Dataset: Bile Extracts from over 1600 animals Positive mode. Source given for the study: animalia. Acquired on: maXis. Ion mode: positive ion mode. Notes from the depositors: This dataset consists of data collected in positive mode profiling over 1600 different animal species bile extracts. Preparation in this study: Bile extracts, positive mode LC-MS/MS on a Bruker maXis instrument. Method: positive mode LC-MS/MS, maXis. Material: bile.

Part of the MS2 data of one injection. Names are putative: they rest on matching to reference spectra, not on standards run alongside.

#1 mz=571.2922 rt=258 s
strong (>30%): 491.3324 [C27H48NaO6+ (SO3 lost)]
medium (5-30%): 492.3365 473.3232 [C27H46NaO5+ (H2O4S lost)] 415.3115 493.3413 184.0756 474.3287 413.3018
weak (<5%): 473.2656 416.3185 569.2468 395.2939 397.3112 533.2286
Annotation: Ion C27H48NaO9S+, likely [M+Na]+ of C27H48O9S; structure open. Class: Steroids and steroid derivatives. Estimated probability 0.94.
Ranked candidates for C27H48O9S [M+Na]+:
  5beta-scymnol sulfate, CC(CCC(O)C(CO)COS(=O)(=O)O)C1CCC2C3C(O)CC4CC(O)CCC4(C)C3CC(O)C12C 0.30
  none of these 0.70

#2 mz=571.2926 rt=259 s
strong (>30%): 491.3340 [C27H48NaO6+ (SO3 lost)] 492.3361
medium (5-30%): 473.3174 415.3197 474.3279 184.0756 413.3048 395.2918
weak (<5%): 416.3257 493.3427 533.2238 397.3114 251.1802 569.2393
Annotation: Ion C27H48NaO9S+, likely [M+Na]+ of C27H48O9S; structure open. Class: Steroids and steroid derivatives. Estimated probability 0.95.
Ranked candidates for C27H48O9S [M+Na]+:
  5beta-scymnol sulfate, CC(CCC(O)C(CO)COS(=O)(=O)O)C1CCC2C3C(O)CC4CC(O)CCC4(C)C3CC(O)C12C 0.30
  none of these 0.70

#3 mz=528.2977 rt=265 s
strong (>30%): 355.2630 337.2513 [C24H33O+ (C3H13NO6S lost)]
medium (5-30%): 356.2656 138.0246 415.3184 338.2542 319.2437 397.3119 [C24H45O2S+ (C3HNO5 lost)] 253.1937 [C19H25+] 213.1639 [C16H21+] 295.2063 [C18H31OS+] 145.1027 199.1466 [C15H19+] 227.1412 [C16H19O+]
Annotation: Tentative composition C27H46NO7S+. Class: Steroids and steroid derivatives. Estimated probability 0.52.

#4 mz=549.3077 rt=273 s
strong (>30%): 415.3189 397.3098 [C24H45O2S+ (C3H4O7 lost)] 253.1935 [C19H25+]
medium (5-30%): 416.3222 433.3280 281.2249 [C21H29+] 379.2996 [C24H43OS+ (C3H6O8 lost)] 398.3122 215.1806 227.1813 184.0737 213.1651 255.2101 [C19H27+] 434.3347
Annotation: Level 3: related to the [M+H]+ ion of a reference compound, CC(CCC(CCO)OS(=O)(=O)O)C1CCC2C3C(O)CC4CC(O)CCC4(C)C3CC(O)C12C, with +CH2O (+30.0106 Da). Ion C27H49O9S+, neutral C27H48O9S. Treat the relationship as a lead only.

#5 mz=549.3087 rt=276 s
strong (>30%): 415.3201 [C24H47O3S+ (C3H2O6 lost)] 397.3089 [C24H45O2S+ (C3H4O7 lost)] 253.1957 416.3235
medium (5-30%): 433.3286 281.2274 398.3114 379.3037 213.1624 [C16H21+] 254.1941 201.1616 [C15H21+] 255.2123 184.0754 434.3271
Annotation: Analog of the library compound (CC(CCCC(C)(O)COS(=O)(=O)O)C1CCC2C3C(O)CC4CC(O)CCC4(C)C3CC(O)C12C); mass difference +15.9949, +O. So [M+H]+ of C27H48O9S. Likely change: an extra oxygen (hydroxylated or oxidized form). The scaffold is a hypothesis.

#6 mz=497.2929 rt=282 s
strong (>30%): 399.3240 [C27H43O2+ (H2O4S lost)]
medium (5-30%): 417.3331 [C27H45O3+ (SO3 lost)] 400.3289 213.1654 253.1944 [C19H25+] 145.1041 [C8H17S+] 184.0744 215.1821 [C13H27S+] 159.1188 [C9H19S+] 227.1803 464.2816 147.1204 [C8H19S+] 199.1498 [C12H23S+] 255.2114
Annotation: Ion formula C27H45O6S+; adduct and structure open. Class: Steroids and steroid derivatives. Estimated probability 1.00.

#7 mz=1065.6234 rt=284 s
strong (>30%): 417.3346 [C27H45O3+] 399.3242 [C27H43O2+] 497.2919
medium (5-30%): 418.3374 400.3285 479.2783 498.2952 435.3463 480.2819 515.3069 533.3123
weak (<5%): 419.3417 453.3578 499.2978
Annotation: Ion formula C54H97O16S2+; adduct and structure open. Class: Steroids and steroid derivatives. Estimated probability 1.00.
Ranked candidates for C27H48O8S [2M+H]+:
  5b-Cyprinol sulfate, CC(CCCC(CO)COS(=O)(=O)O)C1CCC2C3C(O)CC4CC(O)CCC4(C)C3CC(O)C12C 0.24
  CC(CCCC(CO)COS(=O)(=O)O)C1CCC2C3C(O)CC4CC(O)CCC4(C)C3C(O)CC12C 0.07
  CC(CCCC(C)(O)COS(=O)(=O)O)C1CCC2C3C(O)CC4CC(O)CCC4(C)C3CC(O)C12C 0.03
  none of these 0.66

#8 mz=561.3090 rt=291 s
strong (>30%): 427.3185
medium (5-30%): 428.3217 253.1959 445.3287 255.2108 [C19H27+] 213.1662 [C13H25S+] 507.2768 [C28H43O6S+ (3 H2O lost)] 397.3100 409.3096 [C25H45O2S+ (C3H4O7 lost)] 159.1198 [C9H19S+] 227.1801 [C17H23+] 281.2263 [C21H29+] 429.3268 241.1941 [C18H25+]
Annotation: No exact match. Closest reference: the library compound, CC(CCCC(C)(O)COS(=O)(=O)O)C1CCC2C3C(O)CC4CC(O)CCC4(C)C3CC(O)C12C ([M+H-H2O]+ 515.3037), shifted by +46.0055 (+CH2O2). That gives C28H49O9S+. The scaffold is a hypothesis.

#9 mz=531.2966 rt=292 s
strong (>30%): 415.3201 [C24H47O3S+ (C3O5 lost)] 399.3245 253.1950 [C19H25+] 397.3080
medium (5-30%): 281.2252 [C21H29+] 381.3123 416.3240 417.3323 255.2101 [C19H27+] 254.1967 201.1660 [C12H25S+] 215.1798 [C16H23+] 213.1614 [C16H21+] 335.2409
Annotation: Level 3: related to the [M+H-2H2O]+ ion of a known compound, CC(CCCC(C)(O)COS(=O)(=O)O)C1CCC2C3C(O)CC4CC(O)CCC4(C)C3CC(O)C12C, with +H2O2 (+34.0055 Da). That gives C27H47O8S+. The scaffold is a hypothesis.

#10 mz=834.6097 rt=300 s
strong (>30%): 355.2626 [C24H35O2+] 373.2739 [C24H37O3+] 356.2661
medium (5-30%): 374.2773 426.3191 [C24H44NO5+] 431.2732 [C33H35+] 337.2498 [C24H33O+] 391.2862 357.2707 184.0683
weak (<5%): 427.3273 415.3184 427.2150 427.2611
Annotation: Ion formula C48H84NO10+; adduct and structure open. Class: Steroids and steroid derivatives. Estimated probability 0.97.

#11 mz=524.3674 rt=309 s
strong (>30%): 184.0750 [C12H10NO+] 104.1098
medium (5-30%): 506.3605 [C26H53NO6P+ (H2O lost)] 125.0032 342.3377 [C21H44NO2+ (C5H11O5P lost)] 185.0798 507.3444 [C26H52O7P+ (NH3 lost)]
weak (<5%): 147.1210 227.1418 171.1193 522.3284 522.3627 231.1156 349.2204
Annotation: Ion formula C26H55NO7P+; adduct and structure open. Class: Glycerophospholipids. Estimated probability 1.00.

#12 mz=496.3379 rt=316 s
strong (>30%): 184.0758 [C12H10NO+] 104.1112
medium (5-30%): 478.3299 [C24H49NO6P+ (H2O lost)] 399.3171 171.1163 [C13H15+] 147.1180 [C11H15+] 125.0016 496.3433 [C24H51NO7P+ (precursor)] 194.1172 [C11H16NO2+] 183.1227 258.1025 145.1023 [C11H13+] 251.1698 253.1942
Annotation: Ion formula C24H51NO7P+; adduct and structure open. Class: Glycerophospholipids. Estimated probability 1.00.

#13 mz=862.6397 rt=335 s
strong (>30%): 387.2869 [C25H39O3+] 369.2766 [C25H37O2+]
medium (5-30%): 388.2906 370.2799 440.3342 405.2977 [C25H41O4+] 445.2902 337.2508 [C24H33O+]
weak (<5%): 441.3373 423.3086 [C25H43O5+] 406.3015 389.2940 371.2833 442.2839
Annotation: Ion formula C50H88NO10+; adduct and structure open. Another ion of the same compound would help confirm this. Estimated probability 0.92.

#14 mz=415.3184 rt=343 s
strong (>30%): 397.3077 [C27H41O2+ (H2O lost)]
medium (5-30%): 199.1502 398.3145 145.1036 159.1199 213.1659 119.0882 173.1344 227.1803 [C17H23+ (C10H20O3 lost)] 255.2095 [C19H27+ (C8H16O3 lost)] 107.0874 133.1046 109.1039 185.1339 [C14H17+]
Annotation: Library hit: trihydroxycholestanoic acid; C27H46O5; [M+H-2H2O]+; CC(CCCC(C)C1CCC2C3C(O)CC4CC(O)CCC4(C)C3CC(O)C12C)C(=O)O. (Lipids and lipid-like molecules > Steroids and steroid derivatives)

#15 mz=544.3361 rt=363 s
strong (>30%): 485.2631 [C23H43NaO7P+ (C3H9N lost)] 184.0760 [C12H10NO+] 104.1110
medium (5-30%): 486.2684 339.2916 146.9837 [C4H4O4P+] 544.3385 [C26H52NNaO7P+ (precursor)] 340.2905 485.1819 185.0787 104.0925 487.2705
weak (<5%): 125.0014 133.1055
Annotation: Ion C26H52NNaO7P+, likely [M+Na]+ of C26H52NO7P; structure open. Class: Glycerophospholipids. Estimated probability 0.95.

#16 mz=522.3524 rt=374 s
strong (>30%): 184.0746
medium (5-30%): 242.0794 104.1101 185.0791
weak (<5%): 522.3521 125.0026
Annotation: Ion formula C26H53NO7P+; adduct and structure open. Class: Glycerophospholipids. Estimated probability 1.00.

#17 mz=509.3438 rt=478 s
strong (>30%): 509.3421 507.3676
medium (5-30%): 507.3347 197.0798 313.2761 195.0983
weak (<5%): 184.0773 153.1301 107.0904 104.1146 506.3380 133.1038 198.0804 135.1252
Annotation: No confident match or formula.

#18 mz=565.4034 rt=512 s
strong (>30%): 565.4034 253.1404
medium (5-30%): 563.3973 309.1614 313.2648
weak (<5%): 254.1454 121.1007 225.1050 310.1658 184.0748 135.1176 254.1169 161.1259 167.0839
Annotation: Unassigned.

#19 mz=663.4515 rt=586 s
strong (>30%): 495.2638 [C30H40O4P+ (C12H24 lost)] 551.3235 439.2013 [C26H32O4P+]
medium (5-30%): 496.2682 552.3328 607.3917 [C38H56O4P+ (C4H8 lost)] 440.2104 383.1379 [C22H24O4P+] 608.3892 497.2694
weak (<5%): 663.4444 440.1666 551.2087 553.3306
Annotation: C42H63O4P, seen as [M+H]+. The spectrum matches Tris(2,4-di-tert-butylphenyl)phosphate, CC(C)(C)c1ccc(OP(=O)(Oc2ccc(C(C)(C)C)cc2C(C)(C)C)Oc2ccc(C(C)(C)C)cc2C(C)(C)C)c(C(C)(C)C)c1 (MSI level 2). Class: Organic phosphoric acids and derivatives.

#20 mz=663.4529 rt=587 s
strong (>30%): 495.2642 [C30H40O4P+ (C12H24 lost)] 551.3242 [C34H48O4P+ (C8H16 lost)] 439.2044 [C26H32O4P+] 496.2689
medium (5-30%): 607.3803 383.1411 [C22H24O4P+] 552.3275 440.2114 663.4563 [C42H64O4P+ (precursor)] 551.2421 608.3988 226.9514
weak (<5%): 609.3903 384.1402
Annotation: Formula C42H63O4P, ion [M+H]+. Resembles Tris(2,4-di-tert-butylphenyl)phosphate (CC(C)(C)c1ccc(OP(=O)(Oc2ccc(C(C)(C)C)cc2C(C)(C)C)Oc2ccc(C(C)(C)C)cc2C(C)(C)C)c(C(C)(C)C)c1) but not peak for peak; possibly an isomer. Class: Organic phosphoric acids and derivatives.
